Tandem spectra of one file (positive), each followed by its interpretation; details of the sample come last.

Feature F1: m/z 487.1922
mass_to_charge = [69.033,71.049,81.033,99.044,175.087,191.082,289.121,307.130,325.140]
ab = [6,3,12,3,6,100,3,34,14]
ion = ["C4H5O+","","C5H5O+","","C10H11N2O+","C10H11N2O2+","","","C15H21N2O6+ (C6H10O5 lost)"]
-> Ion formula C21H31N2O11+; adduct and structure open. Confidence 0.94. Eluted at 217 s.

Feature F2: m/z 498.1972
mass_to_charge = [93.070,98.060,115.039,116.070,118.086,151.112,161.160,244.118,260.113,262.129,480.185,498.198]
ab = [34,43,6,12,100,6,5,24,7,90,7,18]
ion = ["C7H9+","C5H8NO+","C5H7O3+","C5H10NO2+","C5H12NO2+","C10H15O+","","C11H18NO5+","C11H18NO6+","C11H20NO6+","C23H30NO10+ (H2O lost)","precursor"]
-> Tentative composition C23H32NO11+. Confidence 0.68. Eluted at 218 s.

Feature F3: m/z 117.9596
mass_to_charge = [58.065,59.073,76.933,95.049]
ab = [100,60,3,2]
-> Unassigned. Eluted at 224 s.

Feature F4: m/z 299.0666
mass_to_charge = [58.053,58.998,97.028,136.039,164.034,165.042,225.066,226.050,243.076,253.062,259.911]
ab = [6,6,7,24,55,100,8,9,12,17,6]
ion = ["","","C5H5O2+","C7H6NO2+ (C8H5NO3 lost)","C8H6NO3+ (C7H5NO2 lost)","C8H7NO3+•","C13H9N2O2+ (C2H2O3 lost)","C13H8NO3+ (C2H3NO2 lost)","C13H11N2O3+ (C2O2 lost)","",""]
-> Ion C15H11N2O5+, likely [M+H]+ of C15H10N2O5; structure open. Confidence 0.71. Eluted at 226 s.

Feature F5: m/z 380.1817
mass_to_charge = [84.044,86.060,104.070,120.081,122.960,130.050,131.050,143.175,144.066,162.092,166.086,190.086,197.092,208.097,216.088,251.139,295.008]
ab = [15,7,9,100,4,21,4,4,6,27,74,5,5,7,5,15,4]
ion = ["C4H6NO+","C4H8NO+","C4H10NO2+","C8H10N+","","C5H8NO3+","C9H7O+","","C6H10NO3+","C10H12NO+","C9H12NO2+","C11H12NO2+ (C7H14N2O4 lost)","C9H13N2O3+ (C9H13NO3 lost)","C11H14NO3+ (C7H12N2O3 lost)","","C13H19N2O3+ (C5H7NO3 lost)",""]
-> Ion C18H26N3O6+, likely [M+H]+ of C18H25N3O6; structure open. Likely class: Carboxylic acids and derivatives. Confidence 0.97. Eluted at 229 s.

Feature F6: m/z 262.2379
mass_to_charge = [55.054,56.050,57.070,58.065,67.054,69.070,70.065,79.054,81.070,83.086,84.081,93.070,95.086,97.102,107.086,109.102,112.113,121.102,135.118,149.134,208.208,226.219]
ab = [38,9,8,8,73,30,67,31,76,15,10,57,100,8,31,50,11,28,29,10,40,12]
ion = ["C4H7+","C3H6N+","C4H9+","C3H8N+","C5H7+ (C9H25NO3 lost)","C5H9+ (C9H23NO3 lost)","C4H8N+ (C10H24O3 lost)","C6H7+ (C8H25NO3 lost)","C6H9+ (C8H23NO3 lost)","C6H11+ (C8H21NO3 lost)","C5H10N+ (C9H22O3 lost)","C7H9+ (C7H23NO3 lost)","C7H11+ (C7H21NO3 lost)","C7H13+ (C7H19NO3 lost)","C8H11+ (C6H21NO3 lost)","C8H13+ (C6H19NO3 lost)","C7H14N+ (C7H18O3 lost)","C9H13+ (C5H19NO3 lost)","C10H15+ (C4H17NO3 lost)","","",""]
-> Ion C14H32NO3+, likely [M+H]+ of C14H31NO3; structure open. Confidence 0.99. Eluted at 229 s.

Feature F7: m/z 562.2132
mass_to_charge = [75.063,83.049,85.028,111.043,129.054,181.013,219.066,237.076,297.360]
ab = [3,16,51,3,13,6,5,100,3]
ion = ["","C5H7O+","C4H5O2+","","C6H9O3+","C8H5O5+","","C12H13O5+",""]
-> Tentative composition C24H36NO14+. Confidence 0.86. Eluted at 229 s.

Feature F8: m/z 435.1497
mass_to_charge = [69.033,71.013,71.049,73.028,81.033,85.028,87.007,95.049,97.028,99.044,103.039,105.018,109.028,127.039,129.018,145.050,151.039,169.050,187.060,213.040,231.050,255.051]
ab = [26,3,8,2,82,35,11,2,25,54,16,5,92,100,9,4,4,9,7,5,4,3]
ion = ["C4H5O+","","C4H7O+","","C5H5O+","C4H5O2+","C3H3O3+","","C5H5O2+","C5H7O2+","C4H7O3+","C3H5O4+","C6H5O2+","C6H7O3+","C5H5O4+","","C8H7O3+","C8H9O4+","C8H11O5+","C9H9O6+","",""]
-> Ion formula C18H27O12+; adduct and structure open. Confidence 0.99. Eluted at 230 s.

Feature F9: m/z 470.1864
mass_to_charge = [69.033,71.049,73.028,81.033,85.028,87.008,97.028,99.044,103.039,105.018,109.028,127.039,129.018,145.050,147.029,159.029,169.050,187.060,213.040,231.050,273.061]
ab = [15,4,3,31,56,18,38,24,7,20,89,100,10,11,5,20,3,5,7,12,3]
ion = ["C4H5O+","","","C5H5O+","C4H5O2+","C3H3O3+","C5H5O2+","C5H7O2+","C4H7O3+","C3H5O4+","C6H5O2+","C6H7O3+","C5H5O4+","C6H9O4+","C5H7O5+","C6H7O5+","","C8H11O5+","C9H9O6+","C9H11O7+",""]
-> Ion C18H32NO13+, likely [M+NH4]+ of C18H28O13; structure open. Confidence 0.99. Eluted at 231 s.

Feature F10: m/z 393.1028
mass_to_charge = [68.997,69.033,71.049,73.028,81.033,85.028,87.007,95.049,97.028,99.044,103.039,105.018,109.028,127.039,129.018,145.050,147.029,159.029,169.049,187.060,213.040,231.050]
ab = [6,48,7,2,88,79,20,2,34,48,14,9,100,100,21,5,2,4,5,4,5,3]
ion = ["C3HO2+","C4H5O+","C4H7O+","","C5H5O+","C4H5O2+","C3H3O3+","","C5H5O2+","C5H7O2+","C4H7O3+","C3H5O4+","C6H5O2+","C6H7O3+","C5H5O4+","C6H9O4+","","C6H7O5+","C8H9O4+","C8H11O5+","C9H9O6+ (C6H12O6 lost)",""]
-> Ion formula C15H21O12+; adduct and structure open. Confidence 0.98. Eluted at 231 s.

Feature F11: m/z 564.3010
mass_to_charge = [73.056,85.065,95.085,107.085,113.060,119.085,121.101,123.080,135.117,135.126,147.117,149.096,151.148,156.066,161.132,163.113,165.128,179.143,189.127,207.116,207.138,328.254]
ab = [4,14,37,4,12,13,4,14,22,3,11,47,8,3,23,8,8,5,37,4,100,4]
ion = ["","C5H9O+","C7H11+","C8H11+","C6H9O2+","C9H11+","","C8H11O+","C10H15+","","C11H15+","C10H13O+","C11H19+","","C12H17+","","","C12H19O+","C13H17O+","C16H15+","C13H19O2+",""]
-> Ion C26H46NO12+, likely [M+NH4]+ of C26H42O12; structure open. Confidence 0.97. Eluted at 234 s.

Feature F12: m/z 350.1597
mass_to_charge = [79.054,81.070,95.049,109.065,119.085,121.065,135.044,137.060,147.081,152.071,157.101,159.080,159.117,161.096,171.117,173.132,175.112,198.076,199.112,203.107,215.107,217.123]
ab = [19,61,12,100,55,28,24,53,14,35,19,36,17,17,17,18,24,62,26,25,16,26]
ion = ["C6H7+","C6H9+","C6H7O+","C7H9O+","C9H11+","C8H9O+","C8H7O2+","C8H9O2+","C10H11O+","C8H10NO2+ (C10H14O4 lost)","C12H13+ (C6H11NO6 lost)","C11H11O+ (C7H13NO5 lost)","C12H15+ (C6H9NO6 lost)","C11H13O+ (C7H11NO5 lost)","C13H15+ (C5H9NO6 lost)","C13H17+ (C5H7NO6 lost)","C12H15O+ (C6H9NO5 lost)","C9H12NO4+ (C9H12O2 lost)","C14H15O+ (C4H9NO5 lost)","C13H15O2+ (C5H9NO4 lost)","","C14H17O2+ (C4H7NO4 lost)"]
-> Ion formula C18H24NO6+; adduct and structure open. Confidence 0.99. Eluted at 235 s.

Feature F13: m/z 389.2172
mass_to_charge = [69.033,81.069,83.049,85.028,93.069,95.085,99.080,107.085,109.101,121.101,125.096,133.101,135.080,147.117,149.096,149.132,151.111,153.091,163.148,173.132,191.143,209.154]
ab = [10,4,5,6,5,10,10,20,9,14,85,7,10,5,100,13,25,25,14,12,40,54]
ion = ["C4H5O+","C6H9+","C5H7O+","C4H5O2+","C7H9+","C7H11+","C6H11O+","C8H11+","C8H13+","C9H13+","C8H13O+","C10H13+","C9H11O+","C11H15+","C10H13O+","C11H17+","C10H15O+","C9H13O2+","C12H19+","C13H17+","C13H19O+ (C6H14O7 lost)","C13H21O2+ (C6H12O6 lost)"]
-> Ion C19H33O8+, likely [M+H]+ of C19H32O8; structure open. Likely class: Fatty Acyls. Confidence 0.97. Eluted at 236 s.

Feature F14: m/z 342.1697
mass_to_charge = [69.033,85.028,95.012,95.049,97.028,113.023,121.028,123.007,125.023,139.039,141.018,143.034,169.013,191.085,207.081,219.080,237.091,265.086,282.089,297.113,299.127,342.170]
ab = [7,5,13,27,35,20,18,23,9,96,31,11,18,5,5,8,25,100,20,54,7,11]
ion = ["C4H5O+","C4H5O2+","C5H3O2+","C6H7O+","C5H5O2+","C5H5O3+","C7H5O2+","","C6H5O3+","C7H7O3+","C6H5O4+","C6H7O4+ (C14H17N lost)","","C15H11+ (C5H13NO4 lost)","C15H11O+ (C5H13NO3 lost)","","C16H13O2+ (C4H11NO2 lost)","C17H13O3+ (C3H11NO lost)","C17H14O4+•","C18H17O4+ (C2H7N lost)","C18H19O4+ (C2H5N lost)","precursor"]
-> Ion formula C20H24NO4+; adduct and structure open. Confidence 1.00. Eluted at 237 s.

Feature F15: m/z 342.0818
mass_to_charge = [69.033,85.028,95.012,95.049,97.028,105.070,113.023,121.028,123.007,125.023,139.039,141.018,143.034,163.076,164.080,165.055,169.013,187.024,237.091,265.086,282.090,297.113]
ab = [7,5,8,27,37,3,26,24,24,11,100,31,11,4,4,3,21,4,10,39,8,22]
ion = ["C4H5O+","C4H5O2+","C5H3O2+","C6H7O+","C5H5O2+","","C5H5O3+","C7H5O2+","","C6H5O3+","C7H7O3+","C6H5O4+","C6H7O4+ (C8H9NO5 lost)","","","","C7H5O5+ (C7H11NO4 lost)","C7H7O6+ (C7H9NO3 lost)","","","",""]
-> Ion C14H16NO9+, likely [M+NH4]+ of C14H12O9; structure open. Confidence 0.95. Eluted at 237 s.

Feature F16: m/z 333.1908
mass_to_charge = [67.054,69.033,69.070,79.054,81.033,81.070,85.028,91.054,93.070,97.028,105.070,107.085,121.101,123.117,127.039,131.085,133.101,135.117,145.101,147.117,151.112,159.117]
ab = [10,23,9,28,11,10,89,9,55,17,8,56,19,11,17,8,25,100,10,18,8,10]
ion = ["C5H7+","C4H5O+","C5H9+","C6H7+","C5H5O+","C6H9+","C4H5O2+","C7H7+","C7H9+","C5H5O2+","C8H9+","C8H11+","C9H13+","C9H15+","C6H7O3+","C10H11+","C10H13+","C10H15+ (C6H14O7 lost)","C11H13+ (C5H16O7 lost)","C11H15+ (C5H14O7 lost)","C10H15O+ (C6H14O6 lost)","C12H15+ (C4H14O7 lost)"]
-> Ion C16H29O7+, likely [M+H]+ of C16H28O7; structure open. Likely class: Prenol lipids. Confidence 0.95. Eluted at 242 s.

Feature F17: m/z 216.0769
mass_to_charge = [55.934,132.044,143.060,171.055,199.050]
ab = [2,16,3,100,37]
ion = ["","C8H6NO+ (C3H4N2O lost)","","C10H7N2O+ (CH3NO lost)","C11H7N2O2+ (NH3 lost)"]
-> Ion C11H10N3O2+, likely [M+H]+ of C11H9N3O2; structure open. Confidence 0.78. Eluted at 247 s.

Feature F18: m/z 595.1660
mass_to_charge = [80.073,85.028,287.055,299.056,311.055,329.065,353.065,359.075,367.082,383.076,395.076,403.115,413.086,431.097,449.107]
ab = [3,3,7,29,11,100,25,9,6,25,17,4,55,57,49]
ion = ["","","C15H11O6+","C16H11O6+","C17H11O6+","C17H13O7+","C19H13O7+","C18H15O8+","C20H15O7+","C20H15O8+","","","C21H17O9+ (C6H14O6 lost)","C21H19O10+ (C6H12O5 lost)","C21H21O11+ (C6H10O4 lost)"]
-> Ion formula C27H31O15+; adduct and structure open. Confidence 1.00. Eluted at 249 s.

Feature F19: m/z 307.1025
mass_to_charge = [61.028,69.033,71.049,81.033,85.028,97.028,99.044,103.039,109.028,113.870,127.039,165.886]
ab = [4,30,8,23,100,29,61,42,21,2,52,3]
ion = ["C2H5O2+","C4H5O+","C4H7O+","C5H5O+","C4H5O2+","C5H5O2+","C5H7O2+","C4H7O3+","C6H5O2+ (C6H14O7 lost)","","C6H7O3+ (C6H12O6 lost)",""]
-> Ion formula C12H19O9+; adduct and structure open. Confidence 1.00. Eluted at 261 s.

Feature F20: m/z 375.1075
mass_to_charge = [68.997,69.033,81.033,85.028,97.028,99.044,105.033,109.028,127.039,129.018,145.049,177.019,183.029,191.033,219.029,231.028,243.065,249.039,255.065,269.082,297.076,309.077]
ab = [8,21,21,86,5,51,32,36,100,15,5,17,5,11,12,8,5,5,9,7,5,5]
ion = ["C3HO2+","C4H5O+","C5H5O+","C4H5O2+","C5H5O2+","C5H7O2+","C7H5O+","C6H5O2+","C6H7O3+","C5H5O4+","C6H9O4+","C9H5O4+ (C10H14O4 lost)","C8H7O5+ (C11H12O3 lost)","C10H7O4+ (C9H12O4 lost)","C11H7O5+ (C8H12O3 lost)","C12H7O5+ (C7H12O3 lost)","C14H11O4+ (C5H8O4 lost)","C12H9O6+ (C7H10O2 lost)","C15H11O4+ (C4H8O4 lost)","","C17H13O5+ (C2H6O3 lost)",""]
-> Ion C19H19O8+, likely [M+H]+ of C19H18O8; structure open. Confidence 0.71. Eluted at 262 s.

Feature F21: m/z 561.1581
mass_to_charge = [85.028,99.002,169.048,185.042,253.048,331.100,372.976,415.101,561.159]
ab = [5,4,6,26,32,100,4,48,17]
ion = ["C4H5O2+","","","C6H10NaO5+","C13H10NaO4+","","","C21H19O9+ (C4H11NaO4 lost)","precursor"]
-> Ion C25H30NaO13+, likely [M+Na]+ of C25H30O13; structure open. Confidence 0.98. Eluted at 263 s.
Ranked candidates for C25H30O13 [M+Na]+: CC1OC(OC2C(Oc3cc(O)c(C(=O)c4ccccc4)c(O)c3)OC(CO)C(O)C2O)C(O)C(O)C1O (in silico) (0.16) | other (0.84)

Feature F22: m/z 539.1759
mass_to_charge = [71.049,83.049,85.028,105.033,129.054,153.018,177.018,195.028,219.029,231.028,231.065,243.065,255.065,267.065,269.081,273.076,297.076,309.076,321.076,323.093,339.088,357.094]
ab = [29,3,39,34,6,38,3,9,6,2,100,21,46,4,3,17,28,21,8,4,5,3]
ion = ["C4H7O+","","C4H5O2+","C7H5O+","C6H9O3+","C7H5O4+","C9H5O4+","C9H7O5+","C11H7O5+","C12H7O5+","C13H11O4+","C14H11O4+","C15H11O4+","","","","C17H13O5+","","","","",""]
-> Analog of Neoeriocitrin (CC1OC(OC2C(Oc3cc(O)c4c(c3)OC(c3ccc(O)c(O)c3)CC4=O)OC(CO)C(O)C2O)C(O)C(O)C1O); mass difference -58.0055, -C2H2O2. Ion C25H31O13+, neutral C25H30O13. The link is tentative. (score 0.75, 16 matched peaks). Eluted at 263 s.

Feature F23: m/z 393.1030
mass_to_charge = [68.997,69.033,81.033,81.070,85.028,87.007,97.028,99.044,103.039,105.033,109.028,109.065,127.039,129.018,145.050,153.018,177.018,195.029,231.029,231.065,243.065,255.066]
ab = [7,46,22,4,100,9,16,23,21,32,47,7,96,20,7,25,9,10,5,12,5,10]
ion = ["C3HO2+","C4H5O+","C5H5O+","C6H9+","C4H5O2+","C3H3O3+","C5H5O2+","C5H7O2+","C4H7O3+","C7H5O+","C6H5O2+","C7H9O+","C6H7O3+","C5H5O4+","C6H9O4+","C7H5O4+","C9H5O4+","C9H7O5+ (C6H14O7 lost)","C12H7O5+ (C3H14O7 lost)","C13H11O4+ (C2H10O8 lost)","C14H11O4+ (CH10O8 lost)",""]
-> Ion formula C15H21O12+; adduct and structure open. Confidence 0.98. Eluted at 263 s.

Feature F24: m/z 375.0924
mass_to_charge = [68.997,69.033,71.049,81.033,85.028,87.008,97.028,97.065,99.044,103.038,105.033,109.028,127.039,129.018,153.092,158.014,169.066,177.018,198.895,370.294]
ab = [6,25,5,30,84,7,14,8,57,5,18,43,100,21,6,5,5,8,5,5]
ion = ["C3HO2+","C4H5O+","C4H7O+","C5H5O+","C4H5O2+","C3H3O3+","C5H5O2+","","C5H7O2+","C4H7O3+","","C6H5O2+","C6H7O3+","C5H5O4+","","","","","",""]
-> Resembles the [M+H]+ spectrum of Licoagroside B (Cc1occc(=O)c1OC1OC(COC(=O)CC(C)(O)CC(=O)O)C(O)C(O)C1O, m/z 433.1341); the precursor differs by -C3H6O. Ion C15H19O11+, neutral C15H18O11. The scaffold is a hypothesis. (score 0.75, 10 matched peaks). Eluted at 263 s.

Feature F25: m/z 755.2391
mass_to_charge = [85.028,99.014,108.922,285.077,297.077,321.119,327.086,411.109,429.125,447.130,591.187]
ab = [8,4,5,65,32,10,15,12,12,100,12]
ion = ["C4H5O2+","","","","","C13H21O9+","C18H15O6+","","C15H25O14+","C22H23O10+","C32H31O11+ (C2H12O8 lost)"]
-> Ion C34H43O19+, likely [M+H]+ of C34H42O19; structure open. Likely class: Flavonoids. Confidence 0.96. Eluted at 264 s.
Ranked candidates for C34H42O19 [M+H]+: COc1cc(O)c2c(=O)cc(-c3ccc(O)cc3)oc2c1C1OC(CO)C(O)C(O)C1OC1OC(CO)C(O)C(O)C1OC1OC(C)C(O)C(O)C1O (in silico) (0.09) | 2'''-O-Rhamnosyl-2''-O-glucosylcytisoside, COc1ccc(-c2cc(=O)c3c(O)cc(O)c(C4OC(CO)C(O)C(O)C4OC4OC(CO)C(O)C(O)C4OC4OC(C)C(O)C(O)C4O)c3o2)cc1 (0.04) | other (0.87)

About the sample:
Species: Piper
Instrument: Orbitrap ID-X
Preparation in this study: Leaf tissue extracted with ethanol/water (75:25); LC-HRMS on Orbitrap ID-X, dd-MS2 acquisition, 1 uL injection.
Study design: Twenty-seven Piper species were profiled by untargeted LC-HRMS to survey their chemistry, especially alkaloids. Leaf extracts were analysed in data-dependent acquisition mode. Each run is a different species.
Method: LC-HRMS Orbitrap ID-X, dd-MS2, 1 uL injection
Extract: ethanol/water 75:25
Material: leaf
Project: Piper Plants LC-HRMS Screening
